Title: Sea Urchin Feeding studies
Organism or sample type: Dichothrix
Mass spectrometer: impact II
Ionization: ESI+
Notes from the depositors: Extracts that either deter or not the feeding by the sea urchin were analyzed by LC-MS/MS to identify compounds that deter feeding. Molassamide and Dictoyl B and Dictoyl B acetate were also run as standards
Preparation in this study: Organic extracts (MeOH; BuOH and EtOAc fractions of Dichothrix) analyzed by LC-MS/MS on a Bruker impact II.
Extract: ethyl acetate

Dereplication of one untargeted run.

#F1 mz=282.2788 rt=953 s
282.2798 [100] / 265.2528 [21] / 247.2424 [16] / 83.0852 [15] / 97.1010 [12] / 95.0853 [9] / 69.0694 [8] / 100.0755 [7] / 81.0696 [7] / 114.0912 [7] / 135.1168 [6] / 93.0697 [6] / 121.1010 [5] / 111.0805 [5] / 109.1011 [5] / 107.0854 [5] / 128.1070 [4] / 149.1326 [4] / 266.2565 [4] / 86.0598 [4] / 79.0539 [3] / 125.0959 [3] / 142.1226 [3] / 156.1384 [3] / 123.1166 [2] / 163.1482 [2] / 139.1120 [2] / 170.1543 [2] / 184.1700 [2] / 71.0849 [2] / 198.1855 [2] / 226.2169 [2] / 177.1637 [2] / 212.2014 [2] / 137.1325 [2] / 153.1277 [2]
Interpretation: The ion is C18H36NO+. Class: Fatty Acyls. (p = 1.00).
Annotated peaks: 69.0694 C5H9+; 71.0849 C5H11+; 79.0539 C6H7+; 81.0696 C6H9+; 83.0852 C6H11+ loss of C12H25NO; 86.0598 C4H8NO+ loss of C14H28; 93.0697 C7H9+ loss of C11H27NO; 95.0853 C7H11+ loss of C11H25NO; 97.1010 C7H13+ loss of C11H23NO; 100.0755 C5H10NO+ loss of C13H26; 107.0854 C8H11+ loss of C10H25NO; 109.1011 C8H13+ loss of C10H23NO; 111.0805 C7H11O+ loss of C11H25N; 114.0912 C6H12NO+ loss of C12H24; 121.1010 C9H13+ loss of C9H23NO; 123.1166 C9H15+ loss of C9H21NO; 125.0959 C8H13O+ loss of C10H23N; 128.1070 C7H14NO+ loss of C11H22; 135.1168 C10H15+ loss of C8H21NO; 137.1325 C10H17+ loss of C8H19NO; 139.1120 C9H15O+ loss of C9H21N; 142.1226 C8H16NO+ loss of C10H20; 149.1326 C11H17+ loss of C7H19NO; 153.1277 C10H17O+ loss of C8H19N; 156.1384 C9H18NO+ loss of C9H18; 170.1543 C10H20NO+ loss of C8H16; 184.1700 C11H22NO+ loss of C7H14; 198.1855 C12H24NO+ loss of C6H12; 247.2424 C18H31+ loss of H2O + NH3; 265.2528 C18H33O+ loss of NH3; 282.2798 precursor

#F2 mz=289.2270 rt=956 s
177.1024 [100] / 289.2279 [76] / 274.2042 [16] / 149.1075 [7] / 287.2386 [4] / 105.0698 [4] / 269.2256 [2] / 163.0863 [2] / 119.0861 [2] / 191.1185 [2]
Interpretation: The ion is C18H29N2O+. (p = 0.96).
Annotated peaks: 105.0698 C8H9+ loss of C10H20N2O; 149.1075 C9H13N2+ loss of C9H16O; 177.1024 C10H13N2O+ loss of C8H16; 274.2042 C17H26N2O+•; 289.2279 precursor

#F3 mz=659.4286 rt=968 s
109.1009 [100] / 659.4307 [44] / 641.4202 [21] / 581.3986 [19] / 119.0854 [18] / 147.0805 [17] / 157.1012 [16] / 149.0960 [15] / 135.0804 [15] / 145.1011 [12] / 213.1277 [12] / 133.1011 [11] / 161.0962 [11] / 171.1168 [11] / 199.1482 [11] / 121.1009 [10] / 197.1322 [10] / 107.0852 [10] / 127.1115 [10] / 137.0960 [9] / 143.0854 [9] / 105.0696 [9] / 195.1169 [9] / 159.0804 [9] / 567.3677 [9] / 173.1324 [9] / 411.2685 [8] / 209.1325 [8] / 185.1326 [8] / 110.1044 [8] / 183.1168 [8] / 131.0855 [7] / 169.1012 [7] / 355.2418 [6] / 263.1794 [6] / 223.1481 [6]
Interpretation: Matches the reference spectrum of Fucoxanthin. Formula C42H58O6, ion [M+H]+, structure CC(=O)OC1CC(C)(C)C(=C=CC(C)=CC=CC(C)=CC=CC=C(C)C=CC=C(C)C(=O)CC23OC2(C)CC(O)CC3(C)C)C(C)(O)C1. No standard was run, so an isomer is possible.
Annotated peaks: 105.0696 C8H9+; 107.0852 C8H11+; 109.1009 C8H13+; 119.0854 C9H11+; 121.1009 C9H13+; 127.1115 C8H15O+; 131.0855 C10H11+; 133.1011 C10H13+; 135.0804 C9H11O+; 137.0960 C9H13O+; 143.0854 C11H11+; 145.1011 C11H13+; 147.0805 C10H11O+; 149.0960 C10H13O+; 157.1012 C12H13+; 159.0804 C11H11O+; 161.0962 C11H13O+; 169.1012 C13H13+; 171.1168 C13H15+; 173.1324 C13H17+; 183.1168 C14H15+; 185.1326 C14H17+; 195.1169 C15H15+; 197.1322 C15H17+; 199.1482 C15H19+; 209.1325 C16H17+; 213.1277 C15H17O+; 223.1481 C17H19+; 263.1794 C20H23+; 355.2418 C27H31+; 411.2685 C30H35O+; 659.4307 precursor

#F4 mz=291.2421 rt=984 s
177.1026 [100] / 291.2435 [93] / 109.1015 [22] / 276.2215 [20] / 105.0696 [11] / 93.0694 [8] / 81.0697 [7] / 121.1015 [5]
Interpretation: The ion is C18H31N2O+. (p = 0.94).
Annotated peaks: 81.0697 C6H9+; 93.0694 C7H9+ loss of C11H22N2O; 105.0696 C8H9+ loss of C10H22N2O; 109.1015 C8H13+ loss of C10H18N2O; 121.1015 C9H13+ loss of C9H18N2O; 177.1026 C10H13N2O+ loss of C8H18; 291.2435 precursor

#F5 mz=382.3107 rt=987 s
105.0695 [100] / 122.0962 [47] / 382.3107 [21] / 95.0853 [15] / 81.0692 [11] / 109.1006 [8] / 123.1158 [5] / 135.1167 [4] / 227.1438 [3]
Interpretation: Ion C26H40NO+, likely [M+H]+ of C26H39NO; structure open. Class: Fatty Acyls. (p = 0.95).
Annotated peaks: 81.0692 C6H9+; 95.0853 C7H11+; 105.0695 C8H9+; 109.1006 C8H13+; 122.0962 C8H12N+; 123.1158 C9H15+; 382.3107 precursor

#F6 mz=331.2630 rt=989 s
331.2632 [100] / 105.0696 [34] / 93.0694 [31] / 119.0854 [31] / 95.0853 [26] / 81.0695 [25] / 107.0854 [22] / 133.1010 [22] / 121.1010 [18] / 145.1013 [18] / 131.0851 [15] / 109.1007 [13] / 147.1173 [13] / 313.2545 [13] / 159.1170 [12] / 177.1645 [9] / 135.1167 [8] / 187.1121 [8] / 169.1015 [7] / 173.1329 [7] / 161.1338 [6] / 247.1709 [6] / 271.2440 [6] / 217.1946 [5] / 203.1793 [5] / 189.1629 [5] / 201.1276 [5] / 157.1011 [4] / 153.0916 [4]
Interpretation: The ion is C22H35O2+. Class: Fatty Acyls. (p = 1.00).
Annotated peaks: 81.0695 C6H9+; 93.0694 C7H9+; 95.0853 C7H11+; 105.0696 C8H9+; 107.0854 C8H11+; 109.1007 C8H13+; 119.0854 C9H11+; 121.1010 C9H13+; 131.0851 C10H11+; 133.1010 C10H13+ loss of C12H22O2; 135.1167 C10H15+ loss of C12H20O2; 145.1013 C11H13+ loss of C11H22O2; 147.1173 C11H15+ loss of C11H20O2; 157.1011 C12H13+ loss of C10H22O2; 159.1170 C12H15+ loss of C10H20O2; 169.1015 C13H13+ loss of C9H22O2; 173.1329 C13H17+ loss of C9H18O2; 187.1121 C13H15O+ loss of C9H20O; 189.1629 C14H21+ loss of C8H14O2; 201.1276 C14H17O+ loss of C8H18O; 203.1793 C15H23+ loss of C7H12O2; 217.1946 C16H25+ loss of C6H10O2; 331.2632 precursor

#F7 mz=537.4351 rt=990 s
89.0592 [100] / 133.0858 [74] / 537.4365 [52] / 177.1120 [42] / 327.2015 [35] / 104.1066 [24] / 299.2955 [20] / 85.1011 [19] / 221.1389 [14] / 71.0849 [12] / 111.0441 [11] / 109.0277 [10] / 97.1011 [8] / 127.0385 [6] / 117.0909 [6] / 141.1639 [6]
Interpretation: Ion C29H61O8+, likely [M+H]+ of C29H60O8; structure open. (p = 0.94).
Chance of each structure for C29H60O8 [M+H]+: 0.37 CCCCCCCCCCCCCCCOCCOCCOCCOCCOCCOCCOCCO; 0.03 CC(C)CCCC(C)CCCC(C)CCOCCOCCOCCOCCOCCOCCOCCO; 0.60 not listed
Annotated peaks: 71.0849 C5H11+; 85.1011 C6H13+; 97.1011 C7H13+; 109.0277 C6H5O2+; 111.0441 C6H7O2+; 117.0909 C6H13O2+; 127.0385 C6H7O3+; 141.1639 C10H21+; 327.2015 C14H31O8+; 537.4365 precursor

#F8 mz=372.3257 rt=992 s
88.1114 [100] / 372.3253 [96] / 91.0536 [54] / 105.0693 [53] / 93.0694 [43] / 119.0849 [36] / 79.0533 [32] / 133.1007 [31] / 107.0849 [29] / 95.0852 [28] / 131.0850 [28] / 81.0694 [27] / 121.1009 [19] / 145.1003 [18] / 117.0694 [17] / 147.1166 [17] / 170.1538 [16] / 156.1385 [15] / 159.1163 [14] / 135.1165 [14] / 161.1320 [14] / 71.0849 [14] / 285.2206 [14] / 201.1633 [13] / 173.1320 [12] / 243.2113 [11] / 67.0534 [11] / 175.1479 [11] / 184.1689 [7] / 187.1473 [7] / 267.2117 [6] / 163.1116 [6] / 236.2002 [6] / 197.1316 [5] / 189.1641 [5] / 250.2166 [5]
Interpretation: The ion is C25H42NO+. Class: Fatty Acyls. (p = 1.00).
Chance of each structure: 0.07 amylamine-C20:5, CCC=CCC=CCC=CCC=CCC=CCCCC(=O)NCCCCC as [M+H]+; 0.06 CCCCCNC(=O)CCCC=CCC=CCC=CC=CC(O)CCCCC as [M+H-H2O]+ (in silico); 0.87 not listed
Annotated peaks: 67.0534 C5H7+; 71.0849 C5H11+; 79.0533 C6H7+; 81.0694 C6H9+; 88.1114 C5H14N+; 91.0536 C7H7+; 93.0694 C7H9+; 95.0852 C7H11+; 105.0693 C8H9+; 107.0849 C8H11+; 117.0694 C9H9+; 119.0849 C9H11+; 121.1009 C9H13+; 131.0850 C10H11+; 133.1007 C10H13+; 135.1165 C10H15+; 145.1003 C11H13+; 147.1166 C11H15+; 156.1385 C9H18NO+; 159.1163 C12H15+; 161.1320 C12H17+; 163.1116 C11H15O+; 170.1538 C10H20NO+; 173.1320 C13H17+ loss of C12H25NO; 175.1479 C13H19+ loss of C12H23NO; 184.1689 C11H22NO+ loss of C14H20; 187.1473 C14H19+ loss of C11H23NO; 189.1641 C14H21+ loss of C11H21NO; 197.1316 C15H17+ loss of C10H25NO; 201.1633 C15H21+ loss of C10H21NO; 236.2002 C15H26NO+ loss of C10H16; 250.2166 C16H28NO+ loss of C9H14; 285.2206 C20H29O+ loss of C5H13N; 372.3253 precursor

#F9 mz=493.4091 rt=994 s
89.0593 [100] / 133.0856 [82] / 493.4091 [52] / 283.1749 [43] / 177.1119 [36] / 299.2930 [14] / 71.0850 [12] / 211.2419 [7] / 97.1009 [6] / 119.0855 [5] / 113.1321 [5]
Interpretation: Ion C27H57O7+, likely [M+H]+ of C27H56O7; structure open. Class: Organooxygen compounds. (p = 0.95).
Chance of each structure for C27H56O7 [M+H]+: 0.45 CCCCCCCCCCCCCCCOCCOCCOCCOCCOCCOCCO; 0.04 CC(C)CCCC(C)CCCC(C)CCOCCOCCOCCOCCOCCOCCO; 0.51 not listed
Annotated peaks: 71.0850 C5H11+; 97.1009 C7H13+; 113.1321 C8H17+; 119.0855 C9H11+; 211.2419 C15H31+; 283.1749 C12H27O7+; 299.2930 C19H39O2+ loss of C8H18O5; 493.4091 precursor

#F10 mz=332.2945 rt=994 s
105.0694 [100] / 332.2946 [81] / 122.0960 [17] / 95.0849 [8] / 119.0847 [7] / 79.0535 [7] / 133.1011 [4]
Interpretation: Ion C22H38NO+, likely [M+H]+ of C22H37NO; structure open. Class: Fatty Acyls. (p = 0.97).
Chance of each structure for C22H37NO [M+H]+: 0.30 phenylethylamide 331, CCCCCCCCCCCCCC(=O)NCCc1ccccc1; 0.70 not listed
Annotated peaks: 79.0535 C6H7+; 95.0849 C7H11+; 105.0694 C8H9+; 119.0847 C9H11+; 122.0960 C8H12N+; 133.1011 C10H13+ loss of C12H25NO; 332.2946 precursor

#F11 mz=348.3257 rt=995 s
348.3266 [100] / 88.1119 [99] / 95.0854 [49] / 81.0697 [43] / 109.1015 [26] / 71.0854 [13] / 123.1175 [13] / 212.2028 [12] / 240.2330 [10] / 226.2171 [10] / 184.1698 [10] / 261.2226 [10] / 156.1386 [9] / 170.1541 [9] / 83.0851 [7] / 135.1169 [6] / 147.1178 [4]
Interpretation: The ion is C23H42NO+. Class: Fatty Acyls. (p = 1.00).
Annotated peaks: 71.0854 C5H11+; 81.0697 C6H9+; 83.0851 C6H11+; 88.1119 C5H14N+; 95.0854 C7H11+; 109.1015 C8H13+; 135.1169 C10H15+; 156.1386 C9H18NO+ loss of C14H24; 170.1541 C10H20NO+ loss of C13H22; 184.1698 C11H22NO+ loss of C12H20; 348.3266 precursor

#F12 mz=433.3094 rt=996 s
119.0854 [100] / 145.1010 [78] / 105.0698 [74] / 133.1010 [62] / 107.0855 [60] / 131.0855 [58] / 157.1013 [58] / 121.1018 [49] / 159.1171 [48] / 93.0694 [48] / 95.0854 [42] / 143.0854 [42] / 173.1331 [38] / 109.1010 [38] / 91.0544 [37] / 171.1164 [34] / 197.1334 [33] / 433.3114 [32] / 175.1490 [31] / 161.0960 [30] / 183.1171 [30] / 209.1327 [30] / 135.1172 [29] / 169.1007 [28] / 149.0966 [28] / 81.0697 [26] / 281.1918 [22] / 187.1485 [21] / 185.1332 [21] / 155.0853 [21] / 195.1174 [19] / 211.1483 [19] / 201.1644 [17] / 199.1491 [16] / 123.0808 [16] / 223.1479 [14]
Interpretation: The ion is C30H41O2+. (p = 0.99).
Annotated peaks: 81.0697 C6H9+; 91.0544 C7H7+; 93.0694 C7H9+; 95.0854 C7H11+; 105.0698 C8H9+; 107.0855 C8H11+; 109.1010 C8H13+; 119.0854 C9H11+; 123.0808 C8H11O+; 131.0855 C10H11+; 133.1010 C10H13+; 135.1172 C10H15+; 143.0854 C11H11+; 145.1010 C11H13+; 149.0966 C10H13O+; 155.0853 C12H11+; 157.1013 C12H13+; 159.1171 C12H15+; 161.0960 C11H13O+; 169.1007 C13H13+; 171.1164 C13H15+; 183.1171 C14H15+; 187.1485 C14H19+; 209.1327 C16H17+; 211.1483 C16H19+; 223.1479 C17H19+; 433.3114 precursor

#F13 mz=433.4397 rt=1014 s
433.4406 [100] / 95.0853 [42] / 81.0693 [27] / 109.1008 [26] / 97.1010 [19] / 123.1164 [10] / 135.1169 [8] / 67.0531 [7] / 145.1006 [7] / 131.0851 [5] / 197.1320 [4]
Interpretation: The ion is C30H57O+. (p = 0.98).
Annotated peaks: 67.0531 C5H7+; 81.0693 C6H9+; 95.0853 C7H11+; 97.1010 C7H13+; 109.1008 C8H13+; 123.1164 C9H15+; 135.1169 C10H15+; 433.4406 precursor

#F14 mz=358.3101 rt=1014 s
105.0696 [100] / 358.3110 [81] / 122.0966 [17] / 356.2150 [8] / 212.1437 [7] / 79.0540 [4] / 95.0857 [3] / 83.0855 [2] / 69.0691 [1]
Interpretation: Ion C24H40NO+, likely [M+H]+ of C24H39NO; structure open. (p = 0.95).
Annotated peaks: 79.0540 C6H7+; 105.0696 C8H9+; 122.0966 C8H12N+; 358.3110 precursor

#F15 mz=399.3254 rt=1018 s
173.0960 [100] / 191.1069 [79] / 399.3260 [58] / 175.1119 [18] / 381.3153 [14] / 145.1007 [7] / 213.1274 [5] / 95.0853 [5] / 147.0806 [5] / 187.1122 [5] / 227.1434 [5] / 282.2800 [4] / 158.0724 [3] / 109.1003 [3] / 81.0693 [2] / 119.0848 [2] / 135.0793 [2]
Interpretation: Ion C27H43O2+, likely [M+H]+ of C27H42O2; structure open. Class: Steroids and steroid derivatives. (p = 0.90).
Chance of each structure for C27H42O2 [M+H]+: 0.44 CC(C)CCCC(C)C1CCC2C3=C(CCC21C)C1(C)CCC(O)CC1=CC3=O; 0.06 CC1=C(C=CC2=CCCC3(C)C2CCC3C(C)CCCC(C)C)CC(O)CC1=O; 0.50 not listed
Annotated peaks: 95.0853 C7H11+; 145.1007 C11H13+; 147.0806 C10H11O+; 173.0960 C12H13O+; 175.1119 C12H15O+; 191.1069 C12H15O2+; 213.1274 C15H17O+ loss of C12H26O; 381.3153 C27H41O+ loss of H2O; 399.3260 precursor

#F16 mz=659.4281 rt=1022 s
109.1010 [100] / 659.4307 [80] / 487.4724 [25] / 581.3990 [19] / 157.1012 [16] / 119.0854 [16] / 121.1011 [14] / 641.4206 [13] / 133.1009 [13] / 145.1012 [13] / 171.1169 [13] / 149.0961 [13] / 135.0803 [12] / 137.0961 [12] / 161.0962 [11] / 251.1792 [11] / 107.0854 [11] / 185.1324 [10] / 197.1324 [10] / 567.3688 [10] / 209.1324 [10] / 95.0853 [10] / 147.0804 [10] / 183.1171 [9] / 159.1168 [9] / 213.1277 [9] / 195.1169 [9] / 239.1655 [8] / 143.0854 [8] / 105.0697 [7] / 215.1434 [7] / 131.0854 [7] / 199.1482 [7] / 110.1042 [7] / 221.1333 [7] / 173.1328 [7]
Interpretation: Fucoxanthin, C42H58O6, [M+H]+, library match (level 2). SMILES CC(=O)OC1CC(C)(C)C(=C=CC(C)=CC=CC(C)=CC=CC=C(C)C=CC=C(C)C(=O)CC23OC2(C)CC(O)CC3(C)C)C(C)(O)C1. Compound class: Lipids and lipid-like molecules / Prenol lipids.
Annotated peaks: 95.0853 C7H11+; 105.0697 C8H9+; 107.0854 C8H11+; 109.1010 C8H13+; 119.0854 C9H11+; 121.1011 C9H13+; 131.0854 C10H11+; 133.1009 C10H13+; 135.0803 C9H11O+; 137.0961 C9H13O+; 143.0854 C11H11+; 145.1012 C11H13+; 147.0804 C10H11O+; 149.0961 C10H13O+; 157.1012 C12H13+; 159.1168 C12H15+; 161.0962 C11H13O+; 171.1169 C13H15+; 173.1328 C13H17+; 183.1171 C14H15+; 185.1324 C14H17+; 195.1169 C15H15+; 197.1324 C15H17+; 199.1482 C15H19+; 209.1324 C16H17+; 213.1277 C15H17O+; 215.1434 C15H19O+; 251.1792 C19H23+; 659.4307 precursor

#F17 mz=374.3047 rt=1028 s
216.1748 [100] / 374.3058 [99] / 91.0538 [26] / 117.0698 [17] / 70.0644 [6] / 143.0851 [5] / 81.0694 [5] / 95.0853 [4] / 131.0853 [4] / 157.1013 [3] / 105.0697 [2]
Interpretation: The ion is C24H40NO2+. (p = 0.91).
Annotated peaks: 70.0644 C4H8N+; 81.0694 C6H9+; 91.0538 C7H7+; 95.0853 C7H11+; 117.0698 C9H9+; 131.0853 C10H11+; 143.0851 C11H11+; 216.1748 C15H22N+ loss of C9H18O2; 374.3058 precursor

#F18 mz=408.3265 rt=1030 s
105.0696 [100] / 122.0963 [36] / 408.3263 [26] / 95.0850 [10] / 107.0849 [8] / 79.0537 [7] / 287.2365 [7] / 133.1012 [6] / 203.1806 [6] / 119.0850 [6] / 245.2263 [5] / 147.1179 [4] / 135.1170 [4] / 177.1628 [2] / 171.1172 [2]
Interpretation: Ion C28H42NO+, likely [M+H]+ of C28H41NO; structure open. Class: Fatty Acyls. (p = 0.93).
Annotated peaks: 79.0537 C6H7+; 95.0850 C7H11+; 105.0696 C8H9+; 107.0849 C8H11+; 119.0850 C9H11+; 122.0963 C8H12N+; 133.1012 C10H13+; 245.2263 C18H29+ loss of C10H13NO; 287.2365 C20H31O+ loss of C8H11N; 408.3263 precursor
